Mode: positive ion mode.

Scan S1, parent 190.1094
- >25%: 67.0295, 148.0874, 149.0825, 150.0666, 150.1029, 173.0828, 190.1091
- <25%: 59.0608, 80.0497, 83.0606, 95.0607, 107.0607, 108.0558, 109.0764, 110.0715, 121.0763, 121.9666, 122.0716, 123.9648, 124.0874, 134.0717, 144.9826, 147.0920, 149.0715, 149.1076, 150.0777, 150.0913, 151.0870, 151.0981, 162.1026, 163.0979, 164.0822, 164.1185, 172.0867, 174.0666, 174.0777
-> Ion formula C9H12N5+; adduct and structure open. It comes off at 7.5 min.
Fragment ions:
- 59.0608 C2H7N2+
- 67.0295 C3H3N2+
- 80.0497 C5H6N+
- 83.0606 C4H7N2+
- 95.0607 C5H7N2+ loss of C4H5N3
- 107.0607 C6H7N2+ loss of C3H5N3
- 108.0558 C5H6N3+ loss of C4H6N2
- 109.0764 C6H9N2+ loss of C3H3N3
- 110.0715 C5H8N3+ loss of C4H4N2
- 121.0763 C7H9N2+ loss of C2H3N3
- 122.0716 C6H8N3+ loss of C3H4N2
- 124.0874 C6H10N3+ loss of C3H2N2
- 134.0717 C7H8N3+ loss of C2H4N2
- 148.0874 C8H10N3+ loss of CH2N2
- 149.0825 C7H9N4+ loss of C2H3N
- 150.0777 C6H8N5+ loss of C3H4
- 150.1029 C8H12N3+ loss of CN2
- 151.0981 C7H11N4+ loss of C2HN
- 163.0979 C8H11N4+ loss of HCN
- 173.0828 C9H9N4+ loss of NH3
- 174.0777 C8H8N5+ loss of CH4
- 190.1091 C9H12N5+ (precursor)

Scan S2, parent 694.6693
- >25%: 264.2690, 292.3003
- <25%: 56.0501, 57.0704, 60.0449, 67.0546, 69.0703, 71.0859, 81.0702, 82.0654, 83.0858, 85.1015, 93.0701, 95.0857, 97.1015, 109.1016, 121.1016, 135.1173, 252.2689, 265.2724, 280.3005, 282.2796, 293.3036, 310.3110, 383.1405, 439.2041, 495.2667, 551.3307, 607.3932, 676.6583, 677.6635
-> Likely formula C44H87NO4 ([M+H]+, ion C44H88NO4+). Class: Sphingolipids. It comes off at 7.6 min.
Fragment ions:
- 56.0501 C3H6N+
- 57.0704 C4H9+
- 60.0449 C2H6NO+
- 67.0546 C5H7+
- 69.0703 C5H9+
- 81.0702 C6H9+
- 82.0654 C5H8N+
- 83.0858 C6H11+
- 95.0857 C7H11+
- 97.1015 C7H13+
- 109.1016 C8H13+
- 252.2689 C17H34N+
- 264.2690 C18H34N+
- 280.3005 C19H38N+
- 282.2796 C18H36NO+
- 292.3003 C20H38N+
- 310.3110 C20H40NO+
- 676.6583 C44H86NO3+ loss of H2O

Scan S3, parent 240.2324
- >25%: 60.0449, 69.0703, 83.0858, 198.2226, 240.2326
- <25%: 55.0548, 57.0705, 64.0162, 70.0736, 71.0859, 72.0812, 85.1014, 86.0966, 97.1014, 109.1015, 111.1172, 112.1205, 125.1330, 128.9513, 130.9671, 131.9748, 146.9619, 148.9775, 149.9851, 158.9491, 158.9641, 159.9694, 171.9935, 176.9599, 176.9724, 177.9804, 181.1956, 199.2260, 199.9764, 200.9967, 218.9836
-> Ion formula C15H30NO+; adduct and structure open. It comes off at 7.7 min.
Fragment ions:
- 55.0548 C4H7+
- 57.0705 C4H9+
- 60.0449 C2H6NO+
- 69.0703 C5H9+
- 71.0859 C5H11+
- 72.0812 C4H10N+
- 83.0858 C6H11+
- 85.1014 C6H13+
- 86.0966 C5H12N+
- 97.1014 C7H13+
- 109.1015 C8H13+
- 111.1172 C8H15+
- 125.1330 C9H17+
- 181.1956 C13H25+ loss of C2H5NO
- 198.2226 C13H28N+ loss of C2H2O
- 240.2326 C15H30NO+ (precursor)

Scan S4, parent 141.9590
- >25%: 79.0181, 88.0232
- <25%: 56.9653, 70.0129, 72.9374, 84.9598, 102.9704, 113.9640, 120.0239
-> No annotation. It comes off at 8.3 min.

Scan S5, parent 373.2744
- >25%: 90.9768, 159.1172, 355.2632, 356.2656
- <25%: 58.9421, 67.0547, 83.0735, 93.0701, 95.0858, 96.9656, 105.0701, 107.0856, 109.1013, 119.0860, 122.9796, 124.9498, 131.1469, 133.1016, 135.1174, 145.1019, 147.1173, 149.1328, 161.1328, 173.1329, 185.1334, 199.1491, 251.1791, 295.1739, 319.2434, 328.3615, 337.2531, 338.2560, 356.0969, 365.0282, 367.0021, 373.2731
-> Ion formula C24H37O3+; adduct and structure open. Class: Steroids and steroid derivatives. It comes off at 8.5 min.
Fragment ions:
- 67.0547 C5H7+
- 93.0701 C7H9+
- 95.0858 C7H11+
- 105.0701 C8H9+
- 107.0856 C8H11+
- 109.1013 C8H13+
- 119.0860 C9H11+
- 133.1016 C10H13+
- 135.1174 C10H15+
- 145.1019 C11H13+
- 147.1173 C11H15+
- 149.1328 C11H17+
- 159.1172 C12H15+
- 161.1328 C12H17+
- 173.1329 C13H17+
- 185.1334 C14H17+
- 199.1491 C15H19+
- 319.2434 C24H31+ loss of 3 H2O
- 337.2531 C24H33O+ loss of 2 H2O
- 355.2632 C24H35O2+ loss of H2O
- 373.2731 C24H37O3+ (precursor)

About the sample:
Acquired on: Q-Exactive
Run type: blank
Dataset: ApoEKO IHC mousegut
Accession: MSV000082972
